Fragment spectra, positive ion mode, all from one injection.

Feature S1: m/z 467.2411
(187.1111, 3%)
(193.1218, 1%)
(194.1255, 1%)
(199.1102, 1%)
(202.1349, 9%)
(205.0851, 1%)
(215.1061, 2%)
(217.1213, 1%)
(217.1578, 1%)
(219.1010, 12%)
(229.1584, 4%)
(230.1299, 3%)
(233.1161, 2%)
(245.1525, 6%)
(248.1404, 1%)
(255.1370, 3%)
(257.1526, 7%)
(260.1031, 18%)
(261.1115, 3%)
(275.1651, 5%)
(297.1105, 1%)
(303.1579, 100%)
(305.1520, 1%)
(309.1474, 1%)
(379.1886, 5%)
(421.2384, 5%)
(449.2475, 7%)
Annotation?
Best ion formula, uncertain: C28H35O6+. Estimated probability 0.59. RT 5.1 min.
Peak formulas, by exact mass: 421.2384 C27H33O4+ loss of CH2O2; 379.1886 C24H27O4+ loss of C4H8O2; 303.1579 C18H23O4+; 260.1031 C15H16O4+•; 257.1526 C17H21O2+; 245.1525 C16H21O2+; 219.1010 C13H15O3+

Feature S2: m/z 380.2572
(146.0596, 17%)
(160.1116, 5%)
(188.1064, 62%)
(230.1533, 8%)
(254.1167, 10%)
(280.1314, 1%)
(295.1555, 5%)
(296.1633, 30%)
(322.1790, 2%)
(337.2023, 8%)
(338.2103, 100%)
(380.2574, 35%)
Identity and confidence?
Ion C25H34NO2+, likely [M+H]+ of C25H33NO2; structure open. Estimated probability 0.90. RT 5.1 min.
Peak formulas, by exact mass: 380.2574 precursor; 338.2103 C22H28NO2+ loss of C3H6; 296.1633 C19H22NO2+ loss of C6H12; 254.1167 C16H16NO2+; 230.1533 C15H20NO+; 188.1064 C12H14NO+; 160.1116 C11H14N+; 146.0596 C9H8NO+

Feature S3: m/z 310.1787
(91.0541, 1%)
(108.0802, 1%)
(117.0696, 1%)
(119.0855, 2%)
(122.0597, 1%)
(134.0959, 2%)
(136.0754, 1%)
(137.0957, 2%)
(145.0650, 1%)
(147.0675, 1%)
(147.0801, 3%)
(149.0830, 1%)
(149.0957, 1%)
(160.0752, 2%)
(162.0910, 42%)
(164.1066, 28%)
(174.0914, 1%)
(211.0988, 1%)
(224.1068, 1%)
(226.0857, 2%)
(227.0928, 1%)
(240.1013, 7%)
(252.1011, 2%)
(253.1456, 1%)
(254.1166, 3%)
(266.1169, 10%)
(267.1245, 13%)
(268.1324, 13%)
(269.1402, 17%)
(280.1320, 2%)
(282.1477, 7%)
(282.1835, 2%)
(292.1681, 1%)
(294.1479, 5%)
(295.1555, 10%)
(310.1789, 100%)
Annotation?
The ion is C20H24NO2+. Estimated probability 0.99. RT 5.3 min.
Peak formulas, by exact mass: 310.1789 precursor; 295.1555 C19H21NO2+•; 294.1479 C19H20NO2+ loss of CH4; 282.1477 C18H20NO2+ loss of C2H4; 280.1320 C18H18NO2+ loss of C2H6; 269.1402 C17H19NO2+•; 268.1324 C17H18NO2+ loss of C3H6; 267.1245 C17H17NO2+•; 266.1169 C17H16NO2+ loss of C3H8; 254.1166 C16H16NO2+ loss of C4H8; 240.1013 C15H14NO2+ loss of C5H10; 226.0857 C14H12NO2+ loss of C6H12; 164.1066 C10H14NO+; 162.0910 C10H12NO+; 160.0752 C10H10NO+; 147.0801 C10H11O+; 137.0957 C9H13O+; 134.0959 C9H12N+; 119.0855 C9H11+

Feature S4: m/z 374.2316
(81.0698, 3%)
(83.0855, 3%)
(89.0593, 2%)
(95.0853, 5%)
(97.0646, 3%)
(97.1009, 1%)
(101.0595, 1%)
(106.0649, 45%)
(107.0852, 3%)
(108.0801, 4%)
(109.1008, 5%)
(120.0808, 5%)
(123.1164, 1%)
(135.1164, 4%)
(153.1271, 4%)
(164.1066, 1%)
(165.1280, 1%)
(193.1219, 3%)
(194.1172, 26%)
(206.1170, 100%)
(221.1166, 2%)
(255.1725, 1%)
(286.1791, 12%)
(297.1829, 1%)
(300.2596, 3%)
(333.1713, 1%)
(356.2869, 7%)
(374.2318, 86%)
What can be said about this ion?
The ion is C22H32NO4+. Estimated probability 0.95. RT 5.4 min.
Peak formulas, by exact mass: 374.2318 precursor; 286.1791 C18H24NO2+ loss of C4H8O2; 206.1170 C12H16NO2+; 194.1172 C11H16NO2+; 135.1164 C10H15+; 120.0808 C8H10N+; 109.1008 C8H13+; 106.0649 C7H8N+; 95.0853 C7H11+

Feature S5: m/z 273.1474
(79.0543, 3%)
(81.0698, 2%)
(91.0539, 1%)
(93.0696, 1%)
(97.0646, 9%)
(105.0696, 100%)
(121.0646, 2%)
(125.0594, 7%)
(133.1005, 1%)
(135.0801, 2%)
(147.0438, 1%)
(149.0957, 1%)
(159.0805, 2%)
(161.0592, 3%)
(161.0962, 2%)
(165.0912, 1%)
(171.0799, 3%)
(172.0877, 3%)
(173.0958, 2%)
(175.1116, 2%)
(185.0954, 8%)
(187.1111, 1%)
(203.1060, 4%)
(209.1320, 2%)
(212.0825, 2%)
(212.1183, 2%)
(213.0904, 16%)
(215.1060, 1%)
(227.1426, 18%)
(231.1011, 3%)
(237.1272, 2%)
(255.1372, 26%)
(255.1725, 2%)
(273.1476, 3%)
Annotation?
The ion is C17H21O3+. Estimated probability 0.99. RT 5.4 min.
Peak formulas, by exact mass: 273.1476 precursor; 255.1372 C17H19O2+ loss of H2O; 227.1426 C16H19O+ loss of CH2O2; 213.0904 C14H13O2+ loss of C3H8O; 203.1060 C13H15O2+ loss of C4H6O; 185.0954 C13H13O+ loss of C4H8O2; 125.0594 C7H9O2+; 105.0696 C8H9+; 97.0646 C6H9O+

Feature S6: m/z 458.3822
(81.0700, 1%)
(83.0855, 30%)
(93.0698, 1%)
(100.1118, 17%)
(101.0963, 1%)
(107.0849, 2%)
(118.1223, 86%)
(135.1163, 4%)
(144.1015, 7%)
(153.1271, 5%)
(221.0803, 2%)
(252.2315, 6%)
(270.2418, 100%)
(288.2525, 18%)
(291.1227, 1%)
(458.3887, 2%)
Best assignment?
The ion is C26H52NO5+. Likely class: Fatty Acyls. Estimated probability 1.00. RT 6.0 min.
Peak formulas, by exact mass: 288.2525 C16H34NO3+; 270.2418 C16H32NO2+; 252.2315 C16H30NO+; 153.1271 C10H17O+; 144.1015 C7H14NO2+; 118.1223 C6H16NO+; 100.1118 C6H14N+; 83.0855 C6H11+

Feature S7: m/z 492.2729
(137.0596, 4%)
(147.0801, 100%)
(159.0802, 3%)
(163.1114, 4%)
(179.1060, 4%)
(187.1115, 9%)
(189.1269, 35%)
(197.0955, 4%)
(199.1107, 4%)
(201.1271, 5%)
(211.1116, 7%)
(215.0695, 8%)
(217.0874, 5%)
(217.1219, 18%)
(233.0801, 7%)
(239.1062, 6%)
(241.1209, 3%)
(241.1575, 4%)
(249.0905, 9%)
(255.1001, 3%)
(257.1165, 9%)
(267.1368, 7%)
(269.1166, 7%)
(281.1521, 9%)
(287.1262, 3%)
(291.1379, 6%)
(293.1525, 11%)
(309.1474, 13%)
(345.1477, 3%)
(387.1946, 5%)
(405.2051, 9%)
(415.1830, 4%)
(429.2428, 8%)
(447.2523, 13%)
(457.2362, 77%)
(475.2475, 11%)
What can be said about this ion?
Ion C30H38NO5+, likely [M+NH4]+ of C30H34O5; structure open. Estimated probability 0.91. RT 6.1 min.
Peak formulas, by exact mass: 475.2475 C30H35O5+ loss of NH3; 457.2362 C30H33O4+ loss of H2O + NH3; 447.2523 C29H35O4+ loss of CH3NO; 429.2428 C29H33O3+ loss of CH5NO2; 405.2051 C26H29O4+ loss of C4H9NO; 387.1946 C26H27O3+; 309.1474 C20H21O3+; 293.1525 C20H21O2+; 291.1379 C20H19O2+; 281.1521 C19H21O2+; 269.1166 C17H17O3+; 267.1368 C18H19O2+; 257.1165 C16H17O3+; 249.0905 C17H13O2+; 239.1062 C16H15O2+; 233.0801 C13H13O4+; 217.1219 C14H17O2+; 215.0695 C13H11O3+; 211.1116 C15H15O+; 201.1271 C14H17O+; 197.0955 C14H13O+; 189.1269 C13H17O+; 187.1115 C13H15O+; 147.0801 C10H11O+

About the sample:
Organism: Homo sapiens
Mass spectrometer: Q Exactive
Study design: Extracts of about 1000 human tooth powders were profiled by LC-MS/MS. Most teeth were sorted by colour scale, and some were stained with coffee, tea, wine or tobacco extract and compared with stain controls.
Clinical group: no disease reported
Method: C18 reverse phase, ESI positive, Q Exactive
Material: tooth powder
Extract: methanol-water (1:1)
Project: phase2 1000 teeth
